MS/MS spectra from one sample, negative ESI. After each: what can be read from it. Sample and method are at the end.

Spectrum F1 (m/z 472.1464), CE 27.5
	mz[59.0139] = 598 C2H3O2-
	mz[61.9883] = 56
	mz[71.0139] = 439 C3H3O2-
	mz[85.0295] = 58 C4H5O2-
	mz[87.0089] = 42 C3H3O3-
	mz[89.0244] = 393 C3H5O3-
	mz[92.0506] = 47 C6H6N-
	mz[101.0244] = 296 C4H5O3-
	mz[113.0247] = 96 C5H5O3-
	mz[116.9290] = 54
	mz[119.0347] = 103 C4H7O4-
	mz[121.0291] = 68 C7H5O2-
	mz[132.0458] = 113 C8H6NO-
	mz[144.0454] = 205 C9H6NO-
	mz[146.0245] = 355
	mz[147.0327] = 241 C8H5NO2-•
	mz[148.0410] = 215 C8H6NO2-
	mz[160.0406] = 848 C9H6NO2-
	mz[161.0459] = 64
	mz[179.0231] = 53
	mz[179.0563] = 247 C6H11O6-
	mz[221.0443] = 50 C11H9O5-
	mz[221.0664] = 65 C8H13O7-
	mz[472.1461] = 999 C20H26NO12- (precursor)
ID: Likely formula C20H27NO12 ([M-H]-, ion C20H26NO12-).

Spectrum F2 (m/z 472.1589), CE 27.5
	mz[59.0137] = 48 C2H3O2-
	mz[67.0302] = 77 C3H3N2-
	mz[92.0505] = 337 C6H6N-
	mz[94.0408] = 31 C4H4N3-
	mz[102.0560] = 90 C4H8NO2-
	mz[106.0410] = 68 C5H4N3-
	mz[109.0409] = 62 C5H5N2O-
	mz[111.0311] = 19
	mz[120.0455] = 19
	mz[126.0673] = 73 C5H8N3O-
	mz[128.0352] = 476 C5H6NO3-
	mz[135.0562] = 120 C7H7N2O-
	mz[136.0402] = 117 C7H6NO2-
	mz[146.0457] = 76 C5H8NO4-
	mz[147.0565] = 93 C8H7N2O-
	mz[148.0404] = 195 C8H6NO2-
	mz[149.0464] = 29
	mz[151.0627] = 42 C6H7N4O-
	mz[160.0403] = 41 C9H6NO2-
	mz[163.0627] = 142 C7H7N4O-
	mz[177.1029] = 124 C10H13N2O-
	mz[189.1039] = 85 C11H13N2O-
	mz[215.0829] = 20 C12H11N2O2-
	mz[221.0932] = 151 C11H13N2O3-
	mz[233.0933] = 263 C12H13N2O3-
	mz[275.1152] = 94 C13H15N4O3-
	mz[300.1102] = 461 C14H14N5O3-
	mz[343.1134] = 96 C12H17N5O7-•
	mz[360.1689] = 61
	mz[385.1624] = 194 C18H21N6O4- (C2HNO3 lost)
	mz[404.1576] = 447 C18H22N5O6- (C2N2O lost)
	mz[404.2099] = 18
	mz[411.1432] = 44
	mz[429.1534] = 121 C19H21N6O6- (HNCO lost)
	mz[454.1495] = 47
	mz[472.1584] = 999 C20H22N7O7- (precursor)
ID: Likely formula C20H23N7O7 ([M-H]-, ion C20H22N7O7-).
Possible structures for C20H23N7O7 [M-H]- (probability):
- N=c1nc(O)c2c([nH]1)N=CC(CNc1ccc(C(=O)NC(CCC(=O)O)C(=O)O)cc1)N2CO, p=0.14
- CN1C(=O)c2nc(N)nc(=O)n2CC1CNc1ccc(C(=O)NC(CCC(=O)O)C(=O)O)cc1, p=0.07
- Nc1nc(O)c2c(n1)NC(CNc1ccc(C(=O)NC(CCC(=O)O)C(=O)O)cc1)CN2C=O, p=0.04
- not listed, p=0.75

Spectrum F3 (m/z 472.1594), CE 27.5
	mz[59.0137] = 39 C2H3O2-
	mz[67.0302] = 66 C3H3N2-
	mz[85.0293] = 17
	mz[92.0505] = 257 C6H6N-
	mz[94.0405] = 33 C4H4N3-
	mz[102.0562] = 63 C4H8NO2-
	mz[106.0411] = 46 C5H4N3-
	mz[109.0406] = 38 C5H5N2O-
	mz[111.0310] = 15
	mz[120.0453] = 28 C7H6NO-
	mz[126.0673] = 56 C5H8N3O-
	mz[128.0353] = 413 C5H6NO3-
	mz[135.0566] = 95 C7H7N2O-
	mz[136.0403] = 107 C7H6NO2-
	mz[146.0454] = 71 C5H8NO4-
	mz[147.0566] = 93 C8H7N2O-
	mz[148.0404] = 140 C8H6NO2-
	mz[149.0464] = 30
	mz[151.0623] = 35 C6H7N4O-
	mz[160.0400] = 28 C9H6NO2-
	mz[163.0627] = 102 C7H7N4O-
	mz[177.1032] = 101 C10H13N2O-
	mz[189.1032] = 108 C11H13N2O-
	mz[215.0834] = 19
	mz[221.0932] = 120 C11H13N2O3-
	mz[233.0932] = 262 C12H13N2O3-
	mz[275.1147] = 112 C13H15N4O3-
	mz[300.1103] = 436 C14H14N5O3-
	mz[343.1112] = 77
	mz[360.1687] = 55
	mz[385.1629] = 163 C18H21N6O4- (C2HNO3 lost)
	mz[404.1578] = 381 C18H22N5O6- (C2N2O lost)
	mz[411.1447] = 56
	mz[429.1537] = 137 C19H21N6O6- (HNCO lost)
	mz[454.1484] = 47 C20H20N7O6- (H2O lost)
	mz[472.1588] = 999 C20H22N7O7- (precursor)
ID: Likely formula C20H23N7O7 ([M-H]-, ion C20H22N7O7-).
Possible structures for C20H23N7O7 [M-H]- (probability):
- N=c1nc(O)c2c([nH]1)N=CC(CNc1ccc(C(=O)NC(CCC(=O)O)C(=O)O)cc1)N2CO, p=0.14
- CN1C(=O)c2nc(N)nc(=O)n2CC1CNc1ccc(C(=O)NC(CCC(=O)O)C(=O)O)cc1, p=0.07
- Nc1nc(O)c2c(n1)NC(CNc1ccc(C(=O)NC(CCC(=O)O)C(=O)O)cc1)CN2C=O, p=0.04
- not listed, p=0.75

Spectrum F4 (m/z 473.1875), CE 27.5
	mz[55.0186] = 45 C3H3O-
	mz[57.0344] = 35
	mz[59.0138] = 395 C2H3O2-
	mz[71.0138] = 476 C3H3O2-
	mz[73.0294] = 151 C3H5O2-
	mz[83.0136] = 66 C4H3O2-
	mz[85.0295] = 243 C4H5O2-
	mz[87.0085] = 37
	mz[89.0243] = 176 C3H5O3-
	mz[95.0136] = 36
	mz[96.9597] = 34
	mz[96.9695] = 36
	mz[97.0292] = 20
	mz[99.0086] = 65 C4H3O3-
	mz[101.0242] = 471 C4H5O3-
	mz[113.0244] = 196 C5H5O3-
	mz[119.0349] = 46 C4H7O4-
	mz[159.0301] = 39
	mz[161.0455] = 207 C6H9O5-
	mz[179.0557] = 38
	mz[251.1135] = 282 C10H19O7-
	mz[413.1668] = 999 C16H29O12- (C2H4O2 lost)
ID: Ion formula C18H33O14-; adduct and structure open.

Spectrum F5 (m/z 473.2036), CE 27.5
	mz[59.0139] = 999 C2H3O2-
	mz[61.9883] = 21
	mz[71.0138] = 251 C3H3O2-
	mz[73.0295] = 113 C3H5O2-
	mz[82.9542] = 113
	mz[83.0139] = 39
	mz[85.0295] = 91 C4H5O2-
	mz[87.0088] = 21
	mz[89.0244] = 95 C3H5O3-
	mz[93.0347] = 34
	mz[96.9600] = 380
	mz[101.0245] = 152 C4H5O3-
	mz[113.0246] = 98 C5H5O3-
	mz[116.9284] = 47
	mz[119.0349] = 24
	mz[119.0501] = 123 C8H7O-
	mz[137.0969] = 24
	mz[161.0462] = 24
	mz[225.1507] = 74
	mz[237.0922] = 112 C16H13O2-
	mz[249.0920] = 58 C17H13O2-
	mz[281.0821] = 105
	mz[293.0821] = 140
	mz[369.1913] = 152 C19H29O7-
	mz[387.2029] = 214 C19H31O8- (C3H2O3 lost)
	mz[429.2127] = 118 C21H33O9- (CO2 lost)
	mz[473.2072] = 351 C22H33O11- (precursor)
ID: Likely formula C22H34O11 ([M-H]-, ion C22H33O11-).

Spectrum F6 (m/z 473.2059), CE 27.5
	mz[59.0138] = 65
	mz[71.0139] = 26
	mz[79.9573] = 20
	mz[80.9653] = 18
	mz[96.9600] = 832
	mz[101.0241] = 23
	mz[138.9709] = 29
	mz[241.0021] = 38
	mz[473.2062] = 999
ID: No annotation.

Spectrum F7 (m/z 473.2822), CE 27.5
	mz[59.0136] = 10
	mz[78.9588] = 22 O3P-
	mz[109.0658] = 27 C7H9O-
	mz[189.1287] = 10
	mz[205.1599] = 354 C14H21O-
	mz[413.3041] = 9
	mz[457.2520] = 159 C27H38O4P- (CH4 lost)
	mz[473.2827] = 999 C28H42O4P- (precursor)
ID: Likely formula C28H43O4P ([M-H]-, ion C28H42O4P-).
Possible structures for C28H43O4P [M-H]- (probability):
- bis(2,4-ditert-butylphenyl) hydrogen phosphate, CC(C)(C)c1ccc(OP(=O)(O)Oc2ccc(C(C)(C)C)cc2C(C)(C)C)c(C(C)(C)C)c1, p=0.44
- bis(3,5-ditert-butyl-4-hydroxyphenyl)phosphinic acid, CC(C)(C)c1cc(P(=O)(O)c2cc(C(C)(C)C)c(O)c(C(C)(C)C)c2)cc(C(C)(C)C)c1O, p=0.11
- bis(3,5-ditert-butylphenyl) hydrogen phosphate, CC(C)(C)c1cc(OP(=O)(O)Oc2cc(C(C)(C)C)cc(C(C)(C)C)c2)cc(C(C)(C)C)c1, p=0.04
- not listed, p=0.41

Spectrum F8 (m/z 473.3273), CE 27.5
	mz[51.0593] = 21
	mz[53.9339] = 23
	mz[57.0346] = 35
	mz[59.0137] = 106 C2H3O2-
	mz[61.9884] = 229
	mz[63.0313] = 25
	mz[69.0344] = 45 C4H5O-
	mz[71.0138] = 27
	mz[83.0501] = 104 C5H7O-
	mz[85.0296] = 352 C4H5O2-
	mz[92.1247] = 29
	mz[95.0503] = 34
	mz[107.0503] = 33
	mz[125.0607] = 157 C7H9O2-
	mz[279.2346] = 50
	mz[303.2690] = 49 C21H35O-
	mz[341.2837] = 134 C24H37O-
	mz[343.3003] = 177 C24H39O-
	mz[355.3020] = 102
	mz[357.2764] = 47
	mz[357.3172] = 163
	mz[367.3019] = 110
	mz[383.3329] = 214
	mz[401.3422] = 107 C27H45O2- (C2O3 lost)
	mz[411.3288] = 253
	mz[429.3366] = 999 C28H45O3- (CO2 lost)
	mz[473.3275] = 900 C29H45O5- (precursor)
ID: Ion formula C29H45O5-; adduct and structure open.

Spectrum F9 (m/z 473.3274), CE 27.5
	mz[59.0137] = 23
	mz[69.0345] = 120 C4H5O-
	mz[71.0137] = 24
	mz[83.0502] = 999 C5H7O-
	mz[125.0607] = 539 C7H9O2-
	mz[149.0971] = 80 C10H13O-
	mz[303.2701] = 20
	mz[355.3005] = 57 C25H39O-
	mz[357.3169] = 166 C25H41O-
	mz[427.3224] = 35
	mz[429.3375] = 608 C28H45O3- (CO2 lost)
	mz[473.3276] = 773 C29H45O5- (precursor)
ID: Likely formula C29H46O5 ([M-H]-, ion C29H45O5-).

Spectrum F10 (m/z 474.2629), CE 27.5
	mz[59.0138] = 68 C2H3O2-
	mz[78.9590] = 267 O3P-
	mz[140.0116] = 78 C2H7NO4P-
	mz[196.0379] = 132 C5H11NO5P-
	mz[214.0487] = 34
	mz[277.2172] = 999 C18H29O2-
	mz[474.2629] = 314 C23H41NO7P- (precursor)
ID: Level 3: LPE 18:3 | C23H42NO7P | [M-H]-.

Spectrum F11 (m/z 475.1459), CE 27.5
	mz[57.0345] = 999 C3H5O-
	mz[59.0138] = 141 C2H3O2-
	mz[61.9881] = 20
	mz[71.0136] = 39
	mz[73.0293] = 22
	mz[83.0139] = 20
	mz[85.0296] = 22
	mz[89.0241] = 26
	mz[99.0087] = 20
	mz[99.0451] = 269 C5H7O2-
	mz[101.0245] = 210 C4H5O3-
	mz[111.0087] = 123 C5H3O3-
	mz[113.0246] = 39
	mz[124.0166] = 30
	mz[125.0244] = 285 C6H5O3-
	mz[130.9460] = 22
	mz[137.9953] = 38
	mz[139.0036] = 776
	mz[149.9961] = 44
	mz[151.0047] = 20
	mz[152.0118] = 26
	mz[153.0193] = 915 C7H5O4-
	mz[154.0272] = 948 C7H6O4-•
	mz[167.0348] = 146 C8H7O4-
	mz[168.0063] = 98
	mz[168.0427] = 444 C8H8O4-•
	mz[169.0505] = 929 C8H9O4-
	mz[313.0923] = 28
	mz[331.0664] = 45 C13H15O10-
	mz[331.1025] = 298 C14H19O9-
	mz[373.1141] = 220 C16H21O10-
	mz[413.1487] = 61
ID: Likely formula C20H28O13 ([M-H]-, ion C20H27O13-).

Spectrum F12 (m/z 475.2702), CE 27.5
	mz[133.0294] = 273 C8H5O2-
	mz[134.0375] = 38
	mz[135.0452] = 101 C8H7O2-
	mz[161.0243] = 999 C9H5O3-
	mz[179.0349] = 20
	mz[313.2386] = 89 C18H33O4-
	mz[475.2704] = 381 C27H39O7- (precursor)
ID: Level 4: C27H40O7 | [M-H]-.

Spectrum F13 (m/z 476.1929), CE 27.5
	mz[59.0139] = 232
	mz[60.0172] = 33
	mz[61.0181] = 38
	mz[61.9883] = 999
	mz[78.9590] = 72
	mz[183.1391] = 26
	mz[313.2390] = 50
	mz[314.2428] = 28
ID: Not annotated.

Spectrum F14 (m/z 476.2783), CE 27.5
	mz[78.9591] = 65 O3P-
	mz[140.0117] = 22
	mz[214.0491] = 25
	mz[279.2329] = 999 C18H31O2-
	mz[280.2361] = 28
	mz[476.2783] = 109 C23H43NO7P- (precursor)
ID: LPE 18:2, C23H44NO7P, [M-H]-; lysophosphatidylethanolamine by its class-specific fragments. The chain is known only by its carbons and double bonds.

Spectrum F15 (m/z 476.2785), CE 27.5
	mz[78.9590] = 247 O3P-
	mz[140.0118] = 75 C2H7NO4P-
	mz[196.0380] = 102 C5H11NO5P-
	mz[279.2330] = 999 C18H31O2-
	mz[476.2786] = 335 C23H43NO7P- (precursor)
ID: LPE 18:2, C23H44NO7P, [M-H]-; lysophosphatidylethanolamine by its class-specific fragments.

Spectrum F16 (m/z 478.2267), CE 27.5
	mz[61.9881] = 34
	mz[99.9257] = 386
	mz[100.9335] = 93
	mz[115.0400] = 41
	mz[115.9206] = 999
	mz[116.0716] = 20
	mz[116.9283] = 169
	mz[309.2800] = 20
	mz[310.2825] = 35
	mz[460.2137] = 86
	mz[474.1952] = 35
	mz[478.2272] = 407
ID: No annotation.

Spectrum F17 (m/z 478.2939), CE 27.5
	mz[78.9589] = 999 O3P-
	mz[96.9695] = 89 H2O4P-
	mz[152.9958] = 156 C3H6O5P-
	mz[171.0063] = 180 C3H8O6P-
	mz[478.2942] = 537 C23H45NO7P- (precursor)
ID: Likely formula C23H46NO7P ([M-H]-, ion C23H45NO7P-). Class: Glycerophospholipids.
Possible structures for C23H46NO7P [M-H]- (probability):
- GP-NAE 18:1, CCCCCCCCC=CCCCCCCCC(=O)NCCOP(=O)(O)OCC(O)CO, p=0.49
- CCCCCCCCC=CCCCCCCCC(=O)C(CN)OP(=O)(O)OCC(O)CO, p=0.08
- not listed, p=0.43

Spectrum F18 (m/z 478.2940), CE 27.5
	mz[78.9590] = 60 O3P-
	mz[140.0117] = 22
	mz[214.0488] = 20
	mz[281.2485] = 999 C18H33O2-
	mz[478.2940] = 109 C23H45NO7P- (precursor)
ID: [M-H]- of LPE 18:1, C23H46NO7P (rule-based lipid annotation).

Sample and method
Organism listed for the study: Triticum aestivum
MS platform: Q Exactive
Study: Reference metabolome of Triticum aestivum, several tissues, redundant spectra removed
